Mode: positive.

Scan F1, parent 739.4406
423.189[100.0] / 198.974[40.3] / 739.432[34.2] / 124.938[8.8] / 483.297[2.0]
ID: No confident match or formula. Retention time: 432 s.

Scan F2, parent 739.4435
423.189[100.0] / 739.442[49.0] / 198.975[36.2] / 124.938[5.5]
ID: No annotation. Retention time: 437 s.

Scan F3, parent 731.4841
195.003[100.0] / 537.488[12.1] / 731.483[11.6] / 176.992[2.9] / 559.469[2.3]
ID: Likely formula C37H73O10P ([M+Na]+, ion C37H73NaO10P+). Retention time: 434 s.
Peak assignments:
m/z 195.003 C3H9NaO6P+
m/z 731.483 precursor

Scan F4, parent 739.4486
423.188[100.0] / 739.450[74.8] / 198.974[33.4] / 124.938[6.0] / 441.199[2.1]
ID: No annotation. Retention time: 425 s.

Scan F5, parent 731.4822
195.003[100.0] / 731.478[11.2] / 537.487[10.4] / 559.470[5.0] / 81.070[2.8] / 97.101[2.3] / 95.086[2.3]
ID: Likely formula C37H73O10P ([M+Na]+, ion C37H73NaO10P+). Likely class: Glycerophospholipids. Retention time: 450 s.
Peak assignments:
m/z 195.003 C3H9NaO6P+
m/z 559.470 C34H64NaO4+ (C3H9O6P lost)
m/z 731.478 precursor

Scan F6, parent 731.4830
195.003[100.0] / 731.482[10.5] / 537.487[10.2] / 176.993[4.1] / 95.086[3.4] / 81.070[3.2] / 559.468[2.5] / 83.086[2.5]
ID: Likely formula C37H73O10P ([M+Na]+, ion C37H73NaO10P+). Retention time: 458 s.
Peak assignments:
m/z 176.993 C3H7NaO5P+
m/z 195.003 C3H9NaO6P+
m/z 731.482 precursor

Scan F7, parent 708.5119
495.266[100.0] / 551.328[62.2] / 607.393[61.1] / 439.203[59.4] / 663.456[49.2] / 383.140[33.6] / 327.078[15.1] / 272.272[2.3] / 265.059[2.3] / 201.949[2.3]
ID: Unassigned. Retention time: 456 s.

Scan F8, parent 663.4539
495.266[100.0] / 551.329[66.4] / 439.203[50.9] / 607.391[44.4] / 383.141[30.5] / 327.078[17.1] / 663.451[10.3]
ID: [M+H]+ of Tris(2,4-di-tert-butylphenyl)phosphate (C42H63O4P); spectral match. O(c1ccc(C(C)(C)C)cc1C(C)(C)C)P(=O)(Oc1ccc(C(C)(C)C)cc1C(C)(C)C)Oc1ccc(C(C)(C)C)cc1C(C)(C)C May be an in-source fragment of F7. Retention time: 455 s.
Peak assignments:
m/z 383.141 C22H24O4P+
m/z 439.203 C26H32O4P+
m/z 495.266 C30H40O4P+ (C12H24 lost)
m/z 551.329 C34H48O4P+ (C8H16 lost)
m/z 607.391 C38H56O4P+ (C4H8 lost)
m/z 663.451 precursor

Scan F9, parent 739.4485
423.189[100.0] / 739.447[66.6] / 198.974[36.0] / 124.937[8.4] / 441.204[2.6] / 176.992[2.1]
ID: Not annotated. Retention time: 430 s.

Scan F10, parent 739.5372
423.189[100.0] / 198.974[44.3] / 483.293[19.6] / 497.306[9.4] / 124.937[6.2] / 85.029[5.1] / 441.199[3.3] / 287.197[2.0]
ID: Unknown. Retention time: 435 s.

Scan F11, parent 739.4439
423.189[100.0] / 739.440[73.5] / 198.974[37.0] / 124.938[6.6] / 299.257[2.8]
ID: Not annotated. Retention time: 431 s.

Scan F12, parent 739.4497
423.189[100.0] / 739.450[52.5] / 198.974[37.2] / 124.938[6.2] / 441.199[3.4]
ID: No confident match or formula. Retention time: 453 s.

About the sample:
Sample origin: Bacillus subtilis
Acquired on: Q-Exactive
Data set: SystemWide MS course MZmine-GNPS tutorial Test Data
Keywords: Metabolomics, MZmine, GNPS, test data
Repository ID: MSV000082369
